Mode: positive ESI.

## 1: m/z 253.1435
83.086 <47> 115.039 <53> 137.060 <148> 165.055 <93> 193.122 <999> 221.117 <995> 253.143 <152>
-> Assigned ions: 221.117 C13H17O3+, 193.122 C12H17O2+, 165.055 C9H9O3+, 137.060 C8H9O2+. The ion is C14H21O4+. RT 627 s.

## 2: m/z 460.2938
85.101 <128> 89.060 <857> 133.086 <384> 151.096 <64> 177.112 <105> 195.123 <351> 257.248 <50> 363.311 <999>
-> Assigned ions: 363.311 C20H43O5+, 195.123 C8H19O5+, 177.112 C8H17O4+, 133.086 C6H13O3+, 89.060 C4H9O2+, 85.101 C6H13+. Ion C20H46NO8S+, likely [M+NH4]+ of C20H42O8S; structure open. Likely class: Organic sulfuric acids and derivatives. RT 719 s.
Candidates for C20H42O8S [M+NH4]+, with the chance of each: CCCCCCCCCCCCOCCOCCOCCOCCOS(=O)(=O)O 30%; something else 70%

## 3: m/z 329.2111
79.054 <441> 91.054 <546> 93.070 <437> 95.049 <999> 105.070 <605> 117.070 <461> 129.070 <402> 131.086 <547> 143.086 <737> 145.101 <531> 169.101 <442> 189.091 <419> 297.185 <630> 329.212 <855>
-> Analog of 9-hydroxy-1,4a-dimethyl-7-propan-2-yl-2,3,4,9,10,10a-hexahydrophenanthrene-1-carboxylic acid (CC(C)c1ccc2c(c1)C(O)CC1C(C)(C(=O)O)CCCC21C); mass difference +12.0000, +C. (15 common, 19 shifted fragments) Likely C21H28O3, observed as [M+H]+. The formula is firmer than the structure. RT 631 s.

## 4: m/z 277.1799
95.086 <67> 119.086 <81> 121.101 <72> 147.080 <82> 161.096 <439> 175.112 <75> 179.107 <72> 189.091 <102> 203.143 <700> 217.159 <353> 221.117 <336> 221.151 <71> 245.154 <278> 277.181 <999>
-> Main product ions: 217.159 C15H21O+, 203.143 C14H19O+, 161.096 C11H13O+. The ion is C17H25O3+. RT 626 s.

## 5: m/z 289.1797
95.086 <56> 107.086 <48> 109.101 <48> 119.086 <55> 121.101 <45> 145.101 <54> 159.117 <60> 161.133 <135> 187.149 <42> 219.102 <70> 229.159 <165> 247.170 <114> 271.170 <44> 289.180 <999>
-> Peaks explained: 247.170 C16H23O2+, 229.159 C16H21O+, 219.102 C13H15O3+, 161.133 C12H17+. The ion is C18H25O3+. RT 628 s.

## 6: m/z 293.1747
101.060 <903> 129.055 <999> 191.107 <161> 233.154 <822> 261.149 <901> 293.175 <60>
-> The ion is C17H25O4+. RT 630 s.

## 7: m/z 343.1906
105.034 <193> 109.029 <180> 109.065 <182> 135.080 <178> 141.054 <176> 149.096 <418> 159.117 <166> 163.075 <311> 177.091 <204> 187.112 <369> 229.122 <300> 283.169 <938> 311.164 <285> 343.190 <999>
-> The ion is C21H27O4+. RT 613 s.

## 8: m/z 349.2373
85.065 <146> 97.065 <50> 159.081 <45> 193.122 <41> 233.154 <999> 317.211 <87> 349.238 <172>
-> The ion is C21H33O4+. RT 652 s.

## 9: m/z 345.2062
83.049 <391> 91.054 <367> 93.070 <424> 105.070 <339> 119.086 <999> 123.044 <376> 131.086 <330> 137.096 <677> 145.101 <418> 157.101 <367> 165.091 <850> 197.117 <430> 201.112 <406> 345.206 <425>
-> The ion is C21H29O4+. RT 627 s.

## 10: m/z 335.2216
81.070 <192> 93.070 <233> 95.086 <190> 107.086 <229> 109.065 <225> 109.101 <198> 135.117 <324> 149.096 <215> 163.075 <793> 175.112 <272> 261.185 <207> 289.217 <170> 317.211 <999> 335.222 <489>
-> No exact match. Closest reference: FA 18:2;O3 ([M+H-2H2O]+ 293.2111), shifted by +42.0106 (+C2H2O). 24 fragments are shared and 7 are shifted. That gives C20H31O4+. The formula is firmer than the structure. RT 618 s.

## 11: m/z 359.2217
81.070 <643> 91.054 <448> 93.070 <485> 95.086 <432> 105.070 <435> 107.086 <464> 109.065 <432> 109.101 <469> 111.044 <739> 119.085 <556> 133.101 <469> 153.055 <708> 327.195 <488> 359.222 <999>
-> Fragments: 153.055 C8H9O3+, 119.085 C9H11+, 111.044 C6H7O2+, 81.070 C6H9+. Ion C22H31O4+, likely [M+H]+ of C22H30O4; structure open. RT 629 s.
Candidates, with the chance of each: Canrenoic acid, CC12CCC(=O)C=C1C=CC1C2CCC2(C)C1CCC2(O)CCC(=O)O as [M+H]+ 29%; COC(=O)CCCC(O)C(O)C=CC=CC#CC=CC(O)C1CCCCC1 as [M+H-H2O]+ 8%; O=C(O)CCCC(O)C(O)C=CC=CC#CC=CC1(O)CCCCCCC1 as [M+H-H2O]+ 4%; something else 59%

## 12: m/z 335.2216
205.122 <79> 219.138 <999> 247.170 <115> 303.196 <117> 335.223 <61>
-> Peaks explained: 303.196 C19H27O3+, 247.170 C16H23O2+, 219.138 C14H19O2+, 205.122 C13H17O2+. Ion C20H31O4+, likely [M+H]+ of C20H30O4; structure open. RT 644 s.

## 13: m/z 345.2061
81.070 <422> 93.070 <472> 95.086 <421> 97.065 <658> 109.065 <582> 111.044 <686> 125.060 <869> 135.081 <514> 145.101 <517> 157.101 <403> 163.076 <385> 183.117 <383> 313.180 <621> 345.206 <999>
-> Peaks explained: 125.060 C7H9O2+, 111.044 C6H7O2+. The ion is C21H29O4+. RT 620 s.

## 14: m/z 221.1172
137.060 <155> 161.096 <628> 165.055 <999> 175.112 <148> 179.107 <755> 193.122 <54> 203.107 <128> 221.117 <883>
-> Assigned ions: 203.107 C13H15O2+, 179.107 C11H15O2+, 175.112 C12H15O+, 165.055 C9H9O3+, 161.096 C11H13O+, 137.060 C8H9O2+. The ion is C13H17O3+. RT 615 s.

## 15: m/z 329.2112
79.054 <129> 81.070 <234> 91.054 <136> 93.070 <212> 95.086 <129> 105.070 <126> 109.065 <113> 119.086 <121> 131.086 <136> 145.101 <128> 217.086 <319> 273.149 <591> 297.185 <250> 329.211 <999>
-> Main product ions: 297.185 C20H25O2+, 273.149 C17H21O3+, 217.086 C13H13O3+. The ion is C21H29O3+. RT 639 s.

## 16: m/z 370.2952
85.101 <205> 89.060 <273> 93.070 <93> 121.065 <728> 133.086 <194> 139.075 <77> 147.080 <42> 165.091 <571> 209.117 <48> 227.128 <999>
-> Ion C21H40NO4+, likely [M+NH4]+ of C21H36O4; structure open. Likely class: Phenol ethers. RT 635 s.
Candidates for C21H36O4 [M+NH4]+, with the chance of each: CCCCCCC(C)(C)c1ccc(OCCOCCOCCO)cc1 29%; something else 71%

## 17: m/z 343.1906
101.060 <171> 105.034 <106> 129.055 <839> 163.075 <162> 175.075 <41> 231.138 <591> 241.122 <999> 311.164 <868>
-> Main product ions: 311.164 C20H23O3+, 241.122 C16H17O2+, 231.138 C15H19O2+, 129.055 C6H9O3+. The ion is C21H27O4+. RT 622 s.

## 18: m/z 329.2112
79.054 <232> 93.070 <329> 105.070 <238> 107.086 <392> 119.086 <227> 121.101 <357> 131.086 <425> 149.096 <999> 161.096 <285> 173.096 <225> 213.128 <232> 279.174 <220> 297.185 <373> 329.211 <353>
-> Peaks explained: 149.096 C10H13O+, 131.086 C10H11+, 107.086 C8H11+. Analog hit: 4-Androsten-11beta-ol-3,17-dione | CC12CC(O)C3C(CCC4=CC(=O)CCC43C)C1CCC2=O | [M+H]+ | delta +26.0157 | +C2H2. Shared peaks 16, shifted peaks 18. Formula C21H28O3, [M+H]+. The scaffold is a hypothesis. RT 625 s.

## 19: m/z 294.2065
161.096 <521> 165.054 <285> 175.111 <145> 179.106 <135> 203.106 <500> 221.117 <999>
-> The ion is C17H28NO3+. Likely class: Benzene and substituted derivatives. RT 614 s.

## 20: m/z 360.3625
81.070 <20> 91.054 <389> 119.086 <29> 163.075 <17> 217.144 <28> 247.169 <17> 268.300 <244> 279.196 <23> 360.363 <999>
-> Peaks explained: 268.300 C18H38N+, 119.086 C9H11+, 91.054 C7H7+, 81.070 C6H9+. Cetalkonium, CCCCCCCCCCCCCCCC[N+](C)(C)Cc1ccccc1 or a close isomer (C25H46N, [M]+). Likely class: Benzene and substituted derivatives. RT 631 s.
Candidates for C25H46N [M]+, with the chance of each: Cetalkonium, CCCCCCCCCCCCCCCC[N+](C)(C)Cc1ccccc1 93%; something else 7%

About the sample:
Source given for the study: Ocean Environmental Samples
MS platform: Q Exactive
Method: Q Exactive LC-MS
Project: 220420 PlumesBlooms EnvMetabOrbi
